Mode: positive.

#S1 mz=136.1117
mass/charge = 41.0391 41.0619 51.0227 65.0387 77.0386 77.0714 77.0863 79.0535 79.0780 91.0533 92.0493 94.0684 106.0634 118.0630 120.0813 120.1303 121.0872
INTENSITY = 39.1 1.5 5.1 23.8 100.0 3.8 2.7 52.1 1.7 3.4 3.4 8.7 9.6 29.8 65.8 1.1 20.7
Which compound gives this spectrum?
Composition C9H14N+; not identified further. Estimated probability 1.00. RT 1099 s.
Peak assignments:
m/z 41.0391 C3H5+
m/z 51.0227 C4H3+
m/z 65.0387 C5H5+
m/z 77.0386 C6H5+
m/z 79.0535 C6H7+
m/z 120.0813 C8H10N+

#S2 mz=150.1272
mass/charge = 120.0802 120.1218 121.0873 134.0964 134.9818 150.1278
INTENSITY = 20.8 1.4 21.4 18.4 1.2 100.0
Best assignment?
Composition C10H16N+; not identified further. Estimated probability 1.00. RT 1099 s.
Peak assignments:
m/z 120.0802 C8H10N+
m/z 121.0873 C8H11N+•
m/z 134.0964 C9H12N+
m/z 150.1278 C10H16N+ precursor

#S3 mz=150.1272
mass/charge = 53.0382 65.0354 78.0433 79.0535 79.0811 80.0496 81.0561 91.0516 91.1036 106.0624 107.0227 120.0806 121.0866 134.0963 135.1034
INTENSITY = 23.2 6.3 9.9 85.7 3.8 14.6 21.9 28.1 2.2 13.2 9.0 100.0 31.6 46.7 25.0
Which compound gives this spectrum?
Composition C10H16N+; not identified further. Estimated probability 0.99. RT 1099 s.
Peak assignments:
m/z 53.0382 C4H5+
m/z 79.0535 C6H7+
m/z 80.0496 C5H6N+
m/z 120.0806 C8H10N+
m/z 134.0963 C9H12N+
m/z 135.1034 C9H13N+•

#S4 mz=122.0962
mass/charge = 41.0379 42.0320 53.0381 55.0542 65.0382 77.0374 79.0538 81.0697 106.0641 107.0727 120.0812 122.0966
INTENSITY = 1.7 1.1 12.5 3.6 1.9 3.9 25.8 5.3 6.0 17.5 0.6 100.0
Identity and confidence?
C8H12N+; most likely C8H11N as [M+H]+. No structure assigned. Class: Pyridines and derivatives. Estimated probability 0.99. RT 1100 s.
Ranked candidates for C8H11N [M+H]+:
0.48 2,4,6-Trimethylpyridine, Cc1cc(C)nc(C)c1
0.06 2,3,6-trimethylpyridine, Cc1ccc(C)c(C)n1
0.46 other
Peak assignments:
m/z 41.0379 C3H5+
m/z 53.0381 C4H5+
m/z 55.0542 C4H7+
m/z 65.0382 C5H5+
m/z 77.0374 C6H5+
m/z 79.0538 C6H7+
m/z 81.0697 C6H9+
m/z 106.0641 C7H8N+
m/z 107.0727 C7H9N+•
m/z 122.0966 C8H12N+ precursor

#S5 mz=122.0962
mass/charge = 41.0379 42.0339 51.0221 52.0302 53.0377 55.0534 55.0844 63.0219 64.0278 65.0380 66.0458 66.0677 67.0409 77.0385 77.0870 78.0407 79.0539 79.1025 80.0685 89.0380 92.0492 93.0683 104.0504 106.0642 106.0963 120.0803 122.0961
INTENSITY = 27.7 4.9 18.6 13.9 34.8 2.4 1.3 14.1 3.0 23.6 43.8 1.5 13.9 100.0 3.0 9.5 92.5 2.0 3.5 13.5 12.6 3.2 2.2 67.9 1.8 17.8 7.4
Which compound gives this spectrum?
C8H12N+; most likely C8H11N as [M+H]+. No structure assigned. Class: Pyridines and derivatives. Estimated probability 0.98. RT 1100 s.
Ranked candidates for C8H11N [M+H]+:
0.28 2,4,6-Trimethylpyridine, Cc1cc(C)nc(C)c1
0.06 2,3,6-trimethylpyridine, Cc1ccc(C)c(C)n1
0.04 2,3,5-Trimethylpyridine, Cc1cnc(C)c(C)c1
0.62 other
Peak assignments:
m/z 41.0379 C3H5+
m/z 42.0339 C2H4N+
m/z 51.0221 C4H3+
m/z 53.0377 C4H5+
m/z 63.0219 C5H3+
m/z 65.0380 C5H5+
m/z 77.0385 C6H5+
m/z 79.0539 C6H7+
m/z 92.0492 C6H6N+
m/z 106.0642 C7H8N+
m/z 122.0961 C8H12N+ precursor

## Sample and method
Sample origin: Aspergillus section Flavi
Acquired on: Agilent Quadrupole Time-of-Flight LC/MS
Material: agar culture plugs
Time: 7 days
Extract: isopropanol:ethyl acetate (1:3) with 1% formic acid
Medium: Czapek yeast agar (CYA)
Project: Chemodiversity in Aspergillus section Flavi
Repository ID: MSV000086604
